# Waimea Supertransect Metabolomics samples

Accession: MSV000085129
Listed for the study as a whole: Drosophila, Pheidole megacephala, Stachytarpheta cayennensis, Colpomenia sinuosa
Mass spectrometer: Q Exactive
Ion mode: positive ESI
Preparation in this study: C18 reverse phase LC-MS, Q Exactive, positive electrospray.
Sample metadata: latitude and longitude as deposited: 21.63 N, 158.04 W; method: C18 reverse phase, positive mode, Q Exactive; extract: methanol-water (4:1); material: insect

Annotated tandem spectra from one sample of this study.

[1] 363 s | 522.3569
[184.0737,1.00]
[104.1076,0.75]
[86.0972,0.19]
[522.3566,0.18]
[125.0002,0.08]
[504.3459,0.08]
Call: Lipid: LPC 18:1 (C26H52NO7P, [M+H]+). The chain is known only by its carbons and double bonds.
Peak assignments: 522.3566: C26H53NO7P+ precursor | 504.3459: C26H51NO6P+ | 184.0737: C5H15NO4P+ | 125.0002: C2H6O4P+ | 104.1076: C5H14NO+ | 86.0972: C5H12N+

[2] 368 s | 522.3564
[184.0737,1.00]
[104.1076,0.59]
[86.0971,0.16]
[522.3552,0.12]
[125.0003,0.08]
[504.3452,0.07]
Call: [M+H]+ of LPC 18:1, C26H52NO7P (rule-based lipid annotation). The chain is known only by its carbons and double bonds.
Peak assignments: 522.3552: C26H53NO7P+ precursor | 184.0737: C5H15NO4P+ | 125.0003: C2H6O4P+ | 104.1076: C5H14NO+ | 86.0971: C5H12N+

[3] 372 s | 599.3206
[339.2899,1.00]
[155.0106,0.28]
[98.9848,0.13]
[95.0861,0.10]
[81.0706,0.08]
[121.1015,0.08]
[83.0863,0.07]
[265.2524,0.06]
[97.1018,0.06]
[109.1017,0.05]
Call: Lipid LPI 18:1 (C27H51O12P, [M+H]+); chains and positions are not fixed. Confidence 0.94.
Peak assignments: 339.2899: C21H39O3+ | 155.0106: C3H8O5P+ | 121.1015: C9H13+ | 109.1017: C8H13+ | 98.9848: H4O4P+ | 97.1018: C7H13+ | 95.0861: C7H11+ | 83.0863: C6H11+ | 81.0706: C6H9+

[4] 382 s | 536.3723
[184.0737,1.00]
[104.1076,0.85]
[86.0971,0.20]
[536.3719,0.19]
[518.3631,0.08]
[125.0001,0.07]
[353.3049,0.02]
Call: lysophosphatidylcholine; LPC 19:1; C27H54NO7P; [M+H]+. Double-bond position and branching are not determined.
Peak assignments: 536.3719: C27H55NO7P+ precursor | 518.3631: C27H53NO6P+ | 184.0737: C5H15NO4P+ | 125.0001: C2H6O4P+ | 104.1076: C5H14NO+ | 86.0971: C5H12N+

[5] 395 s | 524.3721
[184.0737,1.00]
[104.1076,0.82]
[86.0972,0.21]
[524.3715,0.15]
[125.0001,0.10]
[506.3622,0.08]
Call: Lipid: LPC 18:0 (C26H54NO7P, [M+H]+). Branching and the place of the chain on the backbone are not determined.
Peak assignments: 524.3715: C26H55NO7P+ precursor | 506.3622: C26H53NO6P+ | 184.0737: C5H15NO4P+ | 125.0001: C2H6O4P+ | 104.1076: C5H14NO+ | 86.0972: C5H12N+

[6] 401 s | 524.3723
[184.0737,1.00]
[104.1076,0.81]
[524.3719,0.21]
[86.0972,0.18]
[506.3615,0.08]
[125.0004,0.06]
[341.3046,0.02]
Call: Level 3: LPC 18:0 | C26H54NO7P | [M+H]+.
Peak assignments: 524.3719: C26H55NO7P+ precursor | 506.3615: C26H53NO6P+ | 184.0737: C5H15NO4P+ | 125.0004: C2H6O4P+ | 104.1076: C5H14NO+ | 86.0972: C5H12N+

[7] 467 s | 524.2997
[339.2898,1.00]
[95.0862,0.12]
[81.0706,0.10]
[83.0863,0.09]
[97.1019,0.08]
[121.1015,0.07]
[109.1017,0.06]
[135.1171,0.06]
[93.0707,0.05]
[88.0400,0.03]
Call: The ion is C24H47NO9P+. Likely class: Glycerophospholipids. Confidence 1.00.
Peak assignments: 339.2898: C21H39O3+ | 135.1171: C10H15+ | 121.1015: C9H13+ | 109.1017: C8H13+ | 97.1019: C7H13+ | 95.0862: C7H11+ | 93.0707: C7H9+ | 83.0863: C6H11+ | 81.0706: C6H9+

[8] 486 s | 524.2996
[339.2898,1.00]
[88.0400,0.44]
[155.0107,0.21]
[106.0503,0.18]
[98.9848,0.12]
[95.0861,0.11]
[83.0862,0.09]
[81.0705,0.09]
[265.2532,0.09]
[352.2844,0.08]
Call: [M+H]+ of C24H46NO9P. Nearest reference: LPS 18:1; the fit is partial. The chain is known only by its carbons and double bonds.
Peak assignments: 339.2898: C21H39O3+ | 265.2532: C18H33O+ | 155.0107: C3H8O5P+ | 106.0503: C3H8NO3+ | 98.9848: H4O4P+ | 88.0400: C3H6NO2+ | 81.0705: C6H9+

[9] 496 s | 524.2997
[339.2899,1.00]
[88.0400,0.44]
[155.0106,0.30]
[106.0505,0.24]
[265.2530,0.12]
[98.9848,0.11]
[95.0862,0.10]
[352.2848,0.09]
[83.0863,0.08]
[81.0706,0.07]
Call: [M+H]+ of C24H46NO9P. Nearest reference: LPS 18:1; the fit is partial. The chain is known only by its carbons and double bonds.
Peak assignments: 339.2899: C21H39O3+ | 265.2530: C18H33O+ | 155.0106: C3H8O5P+ | 106.0505: C3H8NO3+ | 98.9848: H4O4P+ | 88.0400: C3H6NO2+ | 81.0706: C6H9+

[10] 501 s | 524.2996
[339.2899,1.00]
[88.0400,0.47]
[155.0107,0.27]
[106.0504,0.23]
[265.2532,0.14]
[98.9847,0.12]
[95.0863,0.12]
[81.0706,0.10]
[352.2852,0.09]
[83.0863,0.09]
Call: Level 3: C24H46NO9P | [M+H]+ | LPS 18:1 or isomer. Compound class: lysophosphatidylserine.
Peak assignments: 352.2852: C21H38NO3+ | 339.2899: C21H39O3+ | 265.2532: C18H33O+ | 155.0107: C3H8O5P+ | 106.0504: C3H8NO3+ | 98.9847: H4O4P+ | 88.0400: C3H6NO2+ | 81.0706: C6H9+

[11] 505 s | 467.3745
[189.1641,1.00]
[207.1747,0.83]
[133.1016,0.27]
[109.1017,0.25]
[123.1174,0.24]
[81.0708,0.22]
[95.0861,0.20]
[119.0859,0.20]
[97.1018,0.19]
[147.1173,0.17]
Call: Ion C28H51O5+; neutral C28H50O5, RDBE 4; structure open.
Peak assignments: 207.1747: C14H23O+ | 189.1641: C14H21+ | 147.1173: C11H15+ | 133.1016: C10H13+ | 123.1174: C9H15+ | 119.0859: C9H11+ | 109.1017: C8H13+ | 97.1018: C7H13+ | 95.0861: C7H11+ | 81.0708: C6H9+

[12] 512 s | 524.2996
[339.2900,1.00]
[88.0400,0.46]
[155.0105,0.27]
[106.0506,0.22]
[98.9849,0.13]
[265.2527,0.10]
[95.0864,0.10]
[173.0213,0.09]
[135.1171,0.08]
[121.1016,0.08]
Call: [M+H]+ of C24H46NO9P. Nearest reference: LPS 18:1; the fit is partial. The chain is known only by its carbons and double bonds.
Peak assignments: 339.2900: C21H39O3+ | 173.0213: C3H10O6P+ | 155.0105: C3H8O5P+ | 121.1016: C9H13+ | 106.0506: C3H8NO3+ | 98.9849: H4O4P+ | 88.0400: C3H6NO2+

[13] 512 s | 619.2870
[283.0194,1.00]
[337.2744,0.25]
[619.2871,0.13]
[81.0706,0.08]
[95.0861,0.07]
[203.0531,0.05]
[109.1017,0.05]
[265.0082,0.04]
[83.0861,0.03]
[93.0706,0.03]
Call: Lipid LPI 18:2 (C27H49O12P, [M+Na]+); chains and positions are not fixed. Confidence 0.92.
Peak assignments: 619.2871: C27H49NaO12P+ precursor | 283.0194: C6H13NaO9P+ | 203.0531: C6H12NaO6+ | 109.1017: C8H13+ | 95.0861: C7H11+ | 81.0706: C6H9+

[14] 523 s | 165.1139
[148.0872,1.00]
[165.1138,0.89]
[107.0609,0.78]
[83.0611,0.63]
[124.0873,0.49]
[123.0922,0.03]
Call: The ion is C8H13N4+. Confidence 1.00.
Peak assignments: 165.1138: C8H13N4+ precursor | 148.0872: C8H10N3+ | 124.0873: C6H10N3+ | 107.0609: C6H7N2+ | 83.0611: C4H7N2+

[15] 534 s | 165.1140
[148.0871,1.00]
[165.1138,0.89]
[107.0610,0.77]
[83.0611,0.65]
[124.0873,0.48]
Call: The ion is C8H13N4+. Confidence 1.00.
Peak assignments: 165.1138: C8H13N4+ precursor | 148.0871: C8H10N3+ | 124.0873: C6H10N3+ | 107.0610: C6H7N2+ | 83.0611: C4H7N2+

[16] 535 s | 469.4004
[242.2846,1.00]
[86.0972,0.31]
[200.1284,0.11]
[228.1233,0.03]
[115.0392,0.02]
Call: Ion C27H53N2O4+; neutral C27H52N2O4, RDBE 3; structure open.
Peak assignments: 242.2846: C16H36N+ | 200.1284: C10H18NO3+ | 86.0972: C5H12N+

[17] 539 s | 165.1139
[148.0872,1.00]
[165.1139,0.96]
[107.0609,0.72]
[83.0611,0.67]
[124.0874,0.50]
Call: The ion is C8H13N4+. Confidence 1.00.
Peak assignments: 165.1139: C8H13N4+ precursor | 148.0872: C8H10N3+ | 124.0874: C6H10N3+ | 107.0609: C6H7N2+ | 83.0611: C4H7N2+

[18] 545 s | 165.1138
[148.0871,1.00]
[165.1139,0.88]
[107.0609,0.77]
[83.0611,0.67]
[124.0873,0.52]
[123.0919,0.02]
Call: The ion is C8H13N4+. Confidence 1.00.
Peak assignments: 165.1139: C8H13N4+ precursor | 148.0871: C8H10N3+ | 124.0873: C6H10N3+ | 107.0609: C6H7N2+ | 83.0611: C4H7N2+

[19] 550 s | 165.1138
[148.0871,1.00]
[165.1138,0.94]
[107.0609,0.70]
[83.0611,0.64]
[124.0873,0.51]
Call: The ion is C8H13N4+. Confidence 1.00.
Peak assignments: 165.1138: C8H13N4+ precursor | 148.0871: C8H10N3+ | 124.0873: C6H10N3+ | 107.0609: C6H7N2+ | 83.0611: C4H7N2+

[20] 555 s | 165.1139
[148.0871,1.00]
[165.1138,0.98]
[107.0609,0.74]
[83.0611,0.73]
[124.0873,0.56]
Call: The ion is C8H13N4+. Confidence 1.00.
Peak assignments: 165.1138: C8H13N4+ precursor | 148.0871: C8H10N3+ | 124.0873: C6H10N3+ | 107.0609: C6H7N2+ | 83.0611: C4H7N2+

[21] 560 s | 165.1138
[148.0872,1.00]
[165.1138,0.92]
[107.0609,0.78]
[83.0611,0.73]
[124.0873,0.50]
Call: The ion is C8H13N4+. Confidence 1.00.
Peak assignments: 165.1138: C8H13N4+ precursor | 148.0872: C8H10N3+ | 124.0873: C6H10N3+ | 107.0609: C6H7N2+ | 83.0611: C4H7N2+

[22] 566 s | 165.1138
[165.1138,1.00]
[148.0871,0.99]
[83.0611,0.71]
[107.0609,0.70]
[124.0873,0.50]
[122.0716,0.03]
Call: The ion is C8H13N4+. Confidence 1.00.
Peak assignments: 165.1138: C8H13N4+ precursor | 148.0871: C8H10N3+ | 124.0873: C6H10N3+ | 107.0609: C6H7N2+ | 83.0611: C4H7N2+

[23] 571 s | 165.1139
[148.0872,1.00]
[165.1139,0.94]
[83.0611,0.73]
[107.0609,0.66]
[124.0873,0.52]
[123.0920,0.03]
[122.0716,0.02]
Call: The ion is C8H13N4+. Confidence 1.00.
Peak assignments: 165.1139: C8H13N4+ precursor | 148.0872: C8H10N3+ | 124.0873: C6H10N3+ | 107.0609: C6H7N2+ | 83.0611: C4H7N2+

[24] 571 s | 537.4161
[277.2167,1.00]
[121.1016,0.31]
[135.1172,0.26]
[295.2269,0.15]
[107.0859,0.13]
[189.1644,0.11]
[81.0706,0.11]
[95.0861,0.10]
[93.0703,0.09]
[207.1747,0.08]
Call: Ion formula probably C32H57O6+. Confidence 0.88.
Peak assignments: 277.2167: C18H29O2+ | 207.1747: C14H23O+ | 189.1644: C14H21+ | 135.1172: C10H15+ | 121.1016: C9H13+ | 107.0859: C8H11+ | 95.0861: C7H11+ | 93.0703: C7H9+ | 81.0706: C6H9+

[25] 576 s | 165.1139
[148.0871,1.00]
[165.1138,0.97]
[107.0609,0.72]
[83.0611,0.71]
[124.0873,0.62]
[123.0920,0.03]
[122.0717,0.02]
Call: The ion is C8H13N4+. Confidence 1.00.
Peak assignments: 165.1138: C8H13N4+ precursor | 148.0871: C8H10N3+ | 124.0873: C6H10N3+ | 107.0609: C6H7N2+ | 83.0611: C4H7N2+

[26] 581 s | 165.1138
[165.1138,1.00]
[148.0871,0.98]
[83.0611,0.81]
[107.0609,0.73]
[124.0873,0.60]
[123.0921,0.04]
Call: The ion is C8H13N4+. Confidence 1.00.
Peak assignments: 165.1138: C8H13N4+ precursor | 148.0871: C8H10N3+ | 124.0873: C6H10N3+ | 123.0921: C7H11N2+ | 107.0609: C6H7N2+ | 83.0611: C4H7N2+

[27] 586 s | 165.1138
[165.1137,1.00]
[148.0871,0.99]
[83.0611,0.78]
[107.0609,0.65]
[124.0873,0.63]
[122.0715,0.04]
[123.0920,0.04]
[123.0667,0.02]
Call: The ion is C8H13N4+. Confidence 1.00.
Peak assignments: 165.1137: C8H13N4+ precursor | 148.0871: C8H10N3+ | 124.0873: C6H10N3+ | 107.0609: C6H7N2+ | 83.0611: C4H7N2+

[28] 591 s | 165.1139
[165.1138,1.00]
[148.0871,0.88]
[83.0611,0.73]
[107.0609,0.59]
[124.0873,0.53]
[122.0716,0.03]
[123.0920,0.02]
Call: The ion is C8H13N4+. Confidence 1.00.
Peak assignments: 165.1138: C8H13N4+ precursor | 148.0871: C8H10N3+ | 124.0873: C6H10N3+ | 107.0609: C6H7N2+ | 83.0611: C4H7N2+

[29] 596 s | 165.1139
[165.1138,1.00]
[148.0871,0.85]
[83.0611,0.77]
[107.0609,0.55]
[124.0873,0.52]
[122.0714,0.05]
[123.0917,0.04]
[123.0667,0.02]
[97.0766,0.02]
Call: The ion is C8H13N4+. Confidence 1.00.
Peak assignments: 165.1138: C8H13N4+ precursor | 148.0871: C8H10N3+ | 124.0873: C6H10N3+ | 123.0917: C7H11N2+ | 122.0714: C6H8N3+ | 107.0609: C6H7N2+ | 83.0611: C4H7N2+

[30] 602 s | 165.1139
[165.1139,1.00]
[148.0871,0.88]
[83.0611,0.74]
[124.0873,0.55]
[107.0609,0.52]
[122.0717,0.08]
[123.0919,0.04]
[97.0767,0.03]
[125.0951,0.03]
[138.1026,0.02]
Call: The ion is C8H13N4+. Confidence 1.00.
Peak assignments: 165.1139: C8H13N4+ precursor | 148.0871: C8H10N3+ | 124.0873: C6H10N3+ | 123.0919: C7H11N2+ | 122.0717: C6H8N3+ | 107.0609: C6H7N2+ | 83.0611: C4H7N2+

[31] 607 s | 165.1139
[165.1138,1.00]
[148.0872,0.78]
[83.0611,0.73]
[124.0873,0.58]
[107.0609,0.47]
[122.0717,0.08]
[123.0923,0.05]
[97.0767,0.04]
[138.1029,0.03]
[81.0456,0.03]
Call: The ion is C8H13N4+. Confidence 1.00.
Peak assignments: 165.1138: C8H13N4+ precursor | 148.0872: C8H10N3+ | 138.1029: C7H12N3+ | 124.0873: C6H10N3+ | 123.0923: C7H11N2+ | 122.0717: C6H8N3+ | 107.0609: C6H7N2+ | 97.0767: C5H9N2+ | 83.0611: C4H7N2+ | 81.0456: C4H5N2+

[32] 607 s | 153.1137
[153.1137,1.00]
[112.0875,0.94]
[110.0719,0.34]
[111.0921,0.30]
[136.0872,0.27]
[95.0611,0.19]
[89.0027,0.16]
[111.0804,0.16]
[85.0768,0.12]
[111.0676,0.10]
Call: The ion is C7H13N4+. Confidence 1.00.
Peak assignments: 153.1137: C7H13N4+ precursor | 136.0872: C7H10N3+ | 112.0875: C5H10N3+ | 111.0921: C6H11N2+ | 111.0676: C4H7N4+ | 110.0719: C5H8N3+ | 95.0611: C5H7N2+ | 85.0768: C4H9N2+

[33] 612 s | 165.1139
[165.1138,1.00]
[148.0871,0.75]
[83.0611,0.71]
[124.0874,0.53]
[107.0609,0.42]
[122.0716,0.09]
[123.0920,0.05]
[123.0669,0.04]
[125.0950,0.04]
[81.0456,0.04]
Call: The ion is C8H13N4+. Confidence 1.00.
Peak assignments: 165.1138: C8H13N4+ precursor | 148.0871: C8H10N3+ | 124.0874: C6H10N3+ | 123.0920: C7H11N2+ | 123.0669: C5H7N4+ | 122.0716: C6H8N3+ | 107.0609: C6H7N2+ | 83.0611: C4H7N2+ | 81.0456: C4H5N2+

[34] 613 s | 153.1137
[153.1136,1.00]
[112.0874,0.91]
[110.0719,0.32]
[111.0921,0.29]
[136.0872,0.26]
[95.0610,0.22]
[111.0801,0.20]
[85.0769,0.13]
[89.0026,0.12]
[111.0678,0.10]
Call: The ion is C7H13N4+. Confidence 1.00.
Peak assignments: 153.1136: C7H13N4+ precursor | 136.0872: C7H10N3+ | 112.0874: C5H10N3+ | 111.0921: C6H11N2+ | 111.0678: C4H7N4+ | 110.0719: C5H8N3+ | 95.0610: C5H7N2+ | 85.0769: C4H9N2+

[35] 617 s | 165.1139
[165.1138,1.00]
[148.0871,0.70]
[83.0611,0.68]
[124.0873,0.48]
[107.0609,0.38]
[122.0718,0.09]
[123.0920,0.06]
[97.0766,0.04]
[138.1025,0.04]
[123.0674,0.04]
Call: The ion is C8H13N4+. Confidence 1.00.
Peak assignments: 165.1138: C8H13N4+ precursor | 148.0871: C8H10N3+ | 138.1025: C7H12N3+ | 124.0873: C6H10N3+ | 123.0920: C7H11N2+ | 123.0674: C5H7N4+ | 122.0718: C6H8N3+ | 107.0609: C6H7N2+ | 97.0766: C5H9N2+ | 83.0611: C4H7N2+

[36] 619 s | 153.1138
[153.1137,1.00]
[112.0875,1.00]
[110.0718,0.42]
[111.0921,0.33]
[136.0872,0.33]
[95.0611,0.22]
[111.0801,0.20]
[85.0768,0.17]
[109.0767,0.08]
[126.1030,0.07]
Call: The ion is C7H13N4+. Confidence 1.00.
Peak assignments: 153.1137: C7H13N4+ precursor | 136.0872: C7H10N3+ | 126.1030: C6H12N3+ | 112.0875: C5H10N3+ | 111.0921: C6H11N2+ | 110.0718: C5H8N3+ | 109.0767: C6H9N2+ | 95.0611: C5H7N2+ | 85.0768: C4H9N2+

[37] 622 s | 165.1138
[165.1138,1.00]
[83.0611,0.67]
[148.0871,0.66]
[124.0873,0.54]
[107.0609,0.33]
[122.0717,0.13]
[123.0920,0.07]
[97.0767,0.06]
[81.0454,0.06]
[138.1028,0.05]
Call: The ion is C8H13N4+. Confidence 1.00.
Peak assignments: 165.1138: C8H13N4+ precursor | 148.0871: C8H10N3+ | 138.1028: C7H12N3+ | 124.0873: C6H10N3+ | 123.0920: C7H11N2+ | 122.0717: C6H8N3+ | 107.0609: C6H7N2+ | 97.0767: C5H9N2+ | 83.0611: C4H7N2+ | 81.0454: C4H5N2+

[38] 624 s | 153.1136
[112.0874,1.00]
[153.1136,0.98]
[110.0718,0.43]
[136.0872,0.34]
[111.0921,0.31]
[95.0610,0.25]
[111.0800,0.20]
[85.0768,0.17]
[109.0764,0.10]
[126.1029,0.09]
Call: The ion is C7H13N4+. Confidence 1.00.
Peak assignments: 153.1136: C7H13N4+ precursor | 136.0872: C7H10N3+ | 126.1029: C6H12N3+ | 112.0874: C5H10N3+ | 111.0921: C6H11N2+ | 110.0718: C5H8N3+ | 109.0764: C6H9N2+ | 95.0610: C5H7N2+ | 85.0768: C4H9N2+
